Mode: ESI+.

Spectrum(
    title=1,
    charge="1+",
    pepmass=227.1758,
    peakList=[(227.176, 50, "C12H23N2O2+ precursor"), (209.165, 33, "C12H21N2O+ (loss of H2O)"), (209.133, 4), (209.092, 2), (181.097, 2), (168.102, 4, "C9H14NO2+ (loss of C3H9N)"), (167.082, 1), (139.086, 4, "C7H11N2O+ (loss of C5H12O)"), (135.092, 1), (124.076, 1), (123.081, 1), (117.138, 2), (114.055, 1), (109.065, 1), (100.112, 100, "C6H14N+"), (99.044, 1), (96.081, 1), (86.060, 3), (84.081, 3), (83.086, 4, "C6H11+")]
)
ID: The ion is C12H23N2O2+. tR 40 s.

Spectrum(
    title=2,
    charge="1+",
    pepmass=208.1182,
    peakList=[(190.122, 33), (190.106, 20), (190.085, 21), (173.081, 28, "C8H13O4+ (loss of H2O + NH3)"), (159.066, 17, "C7H11O4+ (loss of CH7NO)"), (149.060, 33), (148.097, 78), (144.065, 27), (142.086, 29), (141.055, 20, "C7H9O3+ (loss of CH9NO2)"), (132.065, 13), (130.086, 13), (116.071, 100), (113.060, 19, "C6H9O2+ (loss of C2H9NO3)"), (111.044, 13, "C6H7O2+ (loss of C2H11NO3)"), (104.071, 94), (99.044, 74, "C5H7O2+"), (97.028, 14, "C5H5O2+"), (88.076, 66), (87.044, 25, "C4H7O2+"), (85.029, 20, "C4H5O2+"), (84.056, 24)]
)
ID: The ion is C8H18NO5+. tR 41 s.

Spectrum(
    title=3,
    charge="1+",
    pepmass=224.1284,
    peakList=[(224.128, 100, "C12H18NO3+ precursor"), (206.117, 3), (206.081, 7), (200.972, 4), (189.075, 2), (180.102, 2, "C10H14NO2+ (loss of C2H4O)"), (178.086, 2, "C10H12NO2+ (loss of C2H6O)"), (177.956, 2), (171.065, 6), (165.055, 17, "C9H9O3+ (loss of C3H9N)"), (157.050, 3), (155.975, 4), (153.054, 3, "C8H9O3+ (loss of C4H9N)"), (121.065, 10, "C8H9O+"), (119.049, 2, "C8H7O+"), (111.044, 2, "C6H7O2+"), (97.028, 7, "C5H5O2+"), (94.065, 2, "C6H8N+"), (93.070, 12, "C7H9+"), (91.054, 2, "C7H7+"), (85.028, 4, "C4H5O2+"), (79.054, 4, "C6H7+")]
)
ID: The ion is C12H18NO3+. tR 51 s.

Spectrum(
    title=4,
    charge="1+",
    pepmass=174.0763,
    peakList=[(174.077, 15, "C7H12NO4+ precursor"), (156.138, 14), (156.066, 27, "C7H10NO3+ (loss of H2O)"), (146.961, 2), (142.050, 20, "C6H8NO3+ (loss of CH4O)"), (132.066, 68, "C5H10NO3+ (loss of C2H2O)"), (129.952, 2), (128.951, 2), (128.071, 100, "C6H10NO2+ (loss of CH2O2)"), (126.055, 2), (116.108, 2), (114.091, 4), (114.055, 24, "C5H8NO2+ (loss of C2H4O2)"), (100.040, 11, "C4H6NO2+ (loss of C3H6O2)"), (98.097, 4), (98.060, 4, "C5H8NO+ (loss of C2H4O3)"), (97.065, 2), (97.029, 2), (96.044, 21, "C5H6NO+ (loss of C2H6O3)"), (88.076, 10, "C4H10NO+ (loss of C3H2O3)"), (86.060, 12, "C4H8NO+ (loss of C3H4O3)"), (82.029, 3)]
)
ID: Likely formula C7H11NO4 ([M+H]+, ion C7H12NO4+). Class: Carboxylic acids and derivatives. tR 53 s.

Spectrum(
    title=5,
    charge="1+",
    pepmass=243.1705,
    peakList=[(243.171, 61, "C12H23N2O3+ precursor"), (226.144, 36, "C12H20NO3+ (loss of NH3)"), (225.160, 100, "C12H21N2O2+ (loss of H2O)"), (214.144, 7, "C11H20NO3+ (loss of CH3N)"), (208.133, 6, "C12H18NO2+ (loss of H2O + NH3)"), (207.149, 17, "C12H19N2O+ (loss of 2 H2O)"), (196.133, 14, "C11H18NO2+ (loss of CH5NO)"), (180.138, 2), (178.121, 3), (168.137, 3), (140.069, 2), (128.069, 2), (116.105, 11), (116.069, 2), (115.122, 3), (111.043, 2), (99.079, 2), (98.095, 68), (82.064, 2), (81.074, 4), (81.069, 18), (79.053, 2)]
)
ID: The ion is C12H23N2O3+. This ion alone may not settle the call. tR 70 s.

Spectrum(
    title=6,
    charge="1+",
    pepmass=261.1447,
    peakList=[(261.144, 46, "C11H21N2O5+ precursor"), (243.134, 21, "C11H19N2O4+ (loss of H2O)"), (243.048, 1), (237.908, 3), (225.123, 2), (219.134, 100, "C9H19N2O4+ (loss of C2H2O)"), (201.124, 36, "C9H17N2O3+ (loss of C2H4O2)"), (183.112, 3), (181.097, 23, "C9H13N2O2+ (loss of C2H8O3)"), (174.112, 2), (171.112, 3), (167.082, 3), (165.103, 2), (163.087, 10, "C9H11N2O+ (loss of C2H10O4)"), (157.097, 1), (140.070, 8, "C7H10NO2+"), (139.087, 42, "C7H11N2O+"), (125.071, 9, "C6H9N2O+"), (112.075, 2), (110.060, 1), (99.044, 2), (98.096, 1)]
)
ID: Likely formula C11H20N2O5 ([M+H]+, ion C11H21N2O5+). tR 76 s.
Chance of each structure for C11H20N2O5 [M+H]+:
- pochonicine, CC(=O)NCC1C(O)C(O)C2C(O)CC(CO)N12 0.12
- none of these 0.88

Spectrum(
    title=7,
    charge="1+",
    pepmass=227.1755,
    peakList=[(227.175, 51, "C12H23N2O2+ precursor"), (209.165, 34, "C12H21N2O+ (loss of H2O)"), (209.092, 2), (181.097, 2), (139.087, 2), (117.138, 1), (100.112, 100, "C6H14N+"), (96.081, 1), (83.086, 5, "C6H11+")]
)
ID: The ion is C12H23N2O2+. tR 88 s.

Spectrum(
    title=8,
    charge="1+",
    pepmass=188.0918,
    peakList=[(188.092, 13, "C8H14NO4+ precursor"), (170.118, 1), (170.081, 3), (156.066, 48, "C7H10NO3+ (loss of CH4O)"), (146.081, 88, "C6H12NO3+ (loss of C2H2O)"), (142.087, 2), (142.050, 3), (132.065, 2), (129.055, 3), (128.071, 100, "C6H10NO2+ (loss of C2H4O2)"), (126.055, 1), (114.055, 44, "C5H8NO2+ (loss of C3H6O2)"), (111.044, 1), (110.060, 1), (106.086, 1), (101.060, 1), (100.076, 1), (98.060, 3), (96.044, 13, "C5H6NO+ (loss of C3H8O3)"), (86.060, 17, "C4H8NO+"), (82.029, 4, "C4H4NO+")]
)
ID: Likely formula C8H13NO4 ([M+H]+, ion C8H14NO4+). tR 94 s.
Chance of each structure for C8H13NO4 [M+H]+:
- methyl (2S,4R)-1-acetyl-4-hydroxypyrrolidine-2-carboxylate, COC(=O)C1CC(O)CN1C(C)=O 0.08
- methyl (Z)-2-acetamido-4-methoxybut-2-enoate, COCC=C(NC(C)=O)C(=O)OC 0.06
- none of these 0.86

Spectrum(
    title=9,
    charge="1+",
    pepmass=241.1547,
    peakList=[(241.155, 47, "C12H21N2O3+ precursor"), (224.128, 4, "C12H18NO3+ (loss of NH3)"), (224.092, 1), (223.144, 84, "C12H19N2O2+ (loss of H2O)"), (205.134, 5, "C12H17N2O+ (loss of 2 H2O)"), (196.096, 1), (154.086, 1), (124.076, 1), (114.091, 4), (113.107, 2), (97.065, 8, "C6H9O+"), (96.081, 100, "C6H10N+"), (85.065, 33, "C5H9O+"), (84.081, 1)]
)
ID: The ion is C12H21N2O3+. tR 100 s.

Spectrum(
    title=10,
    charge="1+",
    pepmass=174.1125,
    peakList=[(174.113, 53, "C8H16NO3+ precursor"), (156.102, 3), (156.066, 16), (142.050, 10), (132.066, 100, "C5H10NO3+ (loss of C3H6)"), (128.071, 54, "C6H10NO2+ (loss of C2H6O)"), (117.055, 60, "C5H9O3+ (loss of C3H7N)"), (114.091, 11, "C6H12NO+ (loss of C2H4O2)"), (114.055, 13, "C5H8NO2+ (loss of C3H8O)"), (104.071, 3), (100.039, 7, "C4H6NO2+ (loss of C4H10O)"), (99.044, 4, "C5H7O2+ (loss of C3H9NO)"), (98.060, 2), (96.081, 1), (96.044, 11, "C5H6NO+ (loss of C3H10O2)"), (89.023, 6, "C3H5O3+ (loss of C5H11N)"), (88.076, 4, "C4H10NO+ (loss of C4H6O2)"), (87.044, 3), (86.060, 8, "C4H8NO+ (loss of C4H8O2)"), (85.029, 14, "C4H5O2+ (loss of C4H11NO)"), (82.029, 2)]
)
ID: Likely formula C8H15NO3 ([M+H]+, ion C8H16NO3+). tR 105 s.

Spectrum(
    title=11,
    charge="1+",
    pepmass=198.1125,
    peakList=[(198.112, 23, "C10H16NO3+ precursor"), (181.086, 39, "C10H13O3+ (loss of NH3)"), (180.102, 12, "C10H14NO2+ (loss of H2O)"), (166.086, 100, "C9H12NO2+ (loss of CH4O)"), (163.075, 6, "C10H11O2+ (loss of H2O + NH3)"), (156.102, 9, "C8H14NO2+ (loss of C2H2O)"), (153.091, 11, "C9H13O2+ (loss of CH3NO)"), (149.060, 19, "C9H9O2+ (loss of CH7NO)"), (148.076, 9, "C9H10NO+ (loss of CH6O2)"), (139.076, 27, "C8H11O2+ (loss of C2H5NO)"), (138.091, 4), (135.080, 3), (124.076, 88, "C7H10NO+ (loss of C3H6O2)"), (123.080, 2), (121.065, 14, "C8H9O+ (loss of C2H7NO2)"), (120.081, 2), (111.080, 4), (107.049, 3), (93.070, 9, "C7H9+"), (82.065, 3), (81.070, 5, "C6H9+"), (79.055, 3)]
)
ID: The ion is C10H16NO3+. tR 113 s.

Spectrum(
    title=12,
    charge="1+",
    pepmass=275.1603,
    peakList=[(275.161, 25, "C12H23N2O5+ precursor"), (257.150, 7, "C12H21N2O4+ (loss of H2O)"), (239.139, 1), (233.150, 20, "C10H21N2O4+ (loss of C2H2O)"), (225.123, 3), (216.123, 1), (215.139, 10, "C10H19N2O3+ (loss of C2H4O2)"), (201.124, 6, "C9H17N2O3+ (loss of C3H6O2)"), (183.113, 8, "C9H15N2O2+ (loss of C3H8O3)"), (181.097, 48, "C9H13N2O2+ (loss of C3H10O3)"), (170.118, 1), (165.103, 2), (163.087, 30, "C9H11N2O+"), (157.098, 1), (154.086, 22, "C8H12NO2+"), (140.071, 4, "C7H10NO2+"), (139.087, 100, "C7H11N2O+"), (128.071, 1), (113.060, 2), (112.076, 4), (110.061, 2), (86.097, 1)]
)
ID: The ion is C12H23N2O5+. tR 116 s.

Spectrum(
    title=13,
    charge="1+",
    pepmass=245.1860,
    peakList=[(245.186, 100, "C12H25N2O3+ precursor"), (227.175, 10, "C12H23N2O2+ (loss of H2O)"), (210.149, 4, "C12H20NO2+ (loss of H2O + NH3)"), (209.165, 21, "C12H21N2O+ (loss of 2 H2O)"), (182.154, 1), (139.087, 1), (117.139, 6, "C6H17N2+"), (111.044, 1), (101.060, 1), (100.112, 80, "C6H14N+"), (83.086, 3, "C6H11+")]
)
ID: Likely formula C12H24N2O3 ([M+H]+, ion C12H25N2O3+). tR 121 s.
Chance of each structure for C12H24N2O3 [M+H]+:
- 6-(6-aminohexylamino)-6-oxohexanoic acid, NCCCCCCNC(=O)CCCCC(=O)O (in silico) 0.22
- none of these 0.78

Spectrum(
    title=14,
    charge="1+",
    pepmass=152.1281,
    peakList=[(135.102, 28, "C6H15O3+ (loss of NH3)"), (134.060, 2), (129.020, 10), (124.076, 2), (117.091, 100, "C6H13O2+ (loss of H2O + NH3)"), (117.070, 3), (111.044, 2), (110.060, 2), (106.004, 1), (101.026, 4), (100.025, 1), (99.081, 2), (91.054, 6), (75.044, 1)]
)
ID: Likely formula C6H14O3 ([M+NH4]+, ion C6H18NO3+). tR 122 s.
Chance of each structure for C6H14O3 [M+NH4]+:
- Trimethylolpropane, CCC(CO)(CO)CO 0.25
- 1,1'-oxydi-2-propanol, CC(O)COCC(C)O 0.13
- 3-(3-hydroxypropoxy)propan-1-ol, OCCCOCCCO 0.03
- none of these 0.59

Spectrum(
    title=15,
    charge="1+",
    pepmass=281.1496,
    peakList=[(281.150, 100, "C14H21N2O4+ precursor"), (264.085, 1), (263.139, 22, "C14H19N2O3+ (loss of H2O)"), (263.103, 3), (251.132, 1), (245.129, 24, "C14H17N2O2+ (loss of 2 H2O)"), (235.109, 1, "C12H15N2O3+ (loss of C2H6O)"), (219.112, 1, "C12H15N2O2+ (loss of C2H6O2)"), (218.082, 1), (212.234, 1), (175.074, 1), (136.075, 1)]
)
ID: The ion is C14H21N2O4+. tR 123 s.
Chance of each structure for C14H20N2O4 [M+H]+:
- NCCCC(NC(Cc1ccccc1)C(=O)O)C(=O)O 0.16
- 2,5-bis(propylamino)terephthalic acid, CCCNc1cc(C(=O)O)c(NCCC)cc1C(=O)O 0.09
- none of these 0.75

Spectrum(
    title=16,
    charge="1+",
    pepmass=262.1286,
    peakList=[(245.113, 8), (226.108, 6, "C11H16NO4+ (loss of 2 H2O)"), (220.118, 36, "C9H18NO5+ (loss of C2H2O)"), (188.092, 6, "C8H14NO4+ (loss of C3H6O2)"), (186.076, 10, "C8H12NO4+ (loss of C3H8O2)"), (184.097, 6, "C9H14NO3+ (loss of C2H6O3)"), (172.097, 13, "C8H14NO3+ (loss of C3H6O3)"), (170.081, 10, "C8H12NO3+ (loss of C3H8O3)"), (168.066, 56, "C8H10NO3+ (loss of C3H10O3)"), (157.086, 11, "C8H13O3+"), (153.055, 11, "C8H9O3+"), (152.071, 14, "C8H10NO2+"), (150.055, 11, "C8H8NO2+"), (144.065, 6, "C6H10NO3+"), (142.050, 13, "C6H8NO3+"), (130.086, 9, "C6H12NO2+"), (126.055, 100, "C6H8NO2+"), (125.060, 10, "C7H9O2+"), (102.055, 9, "C4H8NO2+"), (98.060, 7, "C5H8NO+"), (97.065, 7, "C6H9O+"), (82.065, 8, "C5H8N+")]
)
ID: The ion is C11H20NO6+. tR 127 s.

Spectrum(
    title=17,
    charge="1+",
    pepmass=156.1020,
    peakList=[(156.102, 100, "C8H14NO2+ precursor"), (138.091, 30, "C8H12NO+ (loss of H2O)"), (138.055, 1), (128.071, 1), (120.081, 3, "C8H10N+ (loss of 2 H2O)"), (114.055, 1), (110.097, 11, "C7H12N+ (loss of CH2O2)"), (110.060, 1), (96.081, 1), (96.044, 1), (95.086, 5, "C7H11+ (loss of CH3NO2)"), (84.045, 1), (82.065, 2, "C5H8N+ (loss of C3H6O2)")]
)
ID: Likely formula C8H13NO2 ([M+H]+, ion C8H14NO2+). tR 129 s.

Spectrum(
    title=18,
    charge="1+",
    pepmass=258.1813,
    peakList=[(258.182, 17, "C12H24N3O3+ precursor"), (241.155, 40, "C12H21N2O3+ (loss of NH3)"), (224.128, 12), (213.160, 3), (206.118, 9), (180.138, 1), (178.122, 2), (131.118, 9, "C6H15N2O+"), (128.071, 14, "C6H10NO2+"), (114.091, 100, "C6H12NO+"), (111.044, 4, "C6H7O2+"), (100.076, 5, "C5H10NO+"), (97.065, 1), (96.081, 10, "C6H10N+")]
)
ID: Likely formula C12H23N3O3 ([M+H]+, ion C12H24N3O3+). Class: Fatty Acyls. tR 130 s.
Chance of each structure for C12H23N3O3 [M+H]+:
- NC(=O)CCCCCNC(=O)CCCCC(N)=O (in silico) 0.18
- none of these 0.82

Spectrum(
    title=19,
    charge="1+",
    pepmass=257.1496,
    peakList=[(257.148, 25, "C12H21N2O4+ precursor"), (240.123, 100, "C12H18NO4+ (loss of NH3)"), (239.105, 1), (222.113, 21, "C12H16NO3+ (loss of H2O + NH3)"), (212.128, 10, "C11H18NO3+ (loss of CH3NO)"), (204.102, 6, "C12H14NO2+ (loss of 2 H2O + NH3)"), (194.118, 10, "C11H16NO2+ (loss of CH5NO2)"), (176.107, 2), (165.092, 1), (145.050, 1), (140.070, 7, "C7H10NO2+"), (130.086, 6, "C6H12NO2+"), (128.071, 20, "C6H10NO2+"), (113.060, 5, "C6H9O2+"), (112.076, 28, "C6H10NO+"), (111.044, 10, "C6H7O2+"), (110.060, 3), (100.076, 10, "C5H10NO+"), (95.049, 10, "C6H7O+"), (94.065, 1), (83.049, 3), (82.065, 2)]
)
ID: The ion is C12H21N2O4+. tR 134 s.

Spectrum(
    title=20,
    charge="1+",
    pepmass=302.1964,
    peakList=[(302.197, 74, "C15H28NO5+ precursor"), (257.150, 14), (240.147, 1), (240.123, 22, "C12H18NO4+ (loss of C3H10O)"), (222.113, 3), (212.129, 1), (194.118, 1), (184.170, 2), (140.071, 1), (128.107, 3), (128.071, 2), (123.117, 27, "C9H15+"), (112.076, 3), (111.044, 1), (102.091, 100, "C5H12NO+"), (95.049, 1), (84.081, 4), (81.070, 6, "C6H9+")]
)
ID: Likely formula C15H27NO5 ([M+H]+, ion C15H28NO5+). tR 136 s.
Chance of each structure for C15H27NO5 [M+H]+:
- CC1(C)CC(OC(=O)CCC(=O)O)CC(C)(C)N1CCO 0.47
- CC(O)N1C(C)(C)CC(OC(=O)CCC(=O)O)CC1(C)C 0.03
- none of these 0.50

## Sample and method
Source given for the study: environmental samples
Mass spectrometer: Q Exactive
Setting: coral reef
Material: reef water dissolved organic matter
Data set: Moorea2021 Diel PearlJam Recharge
Accession: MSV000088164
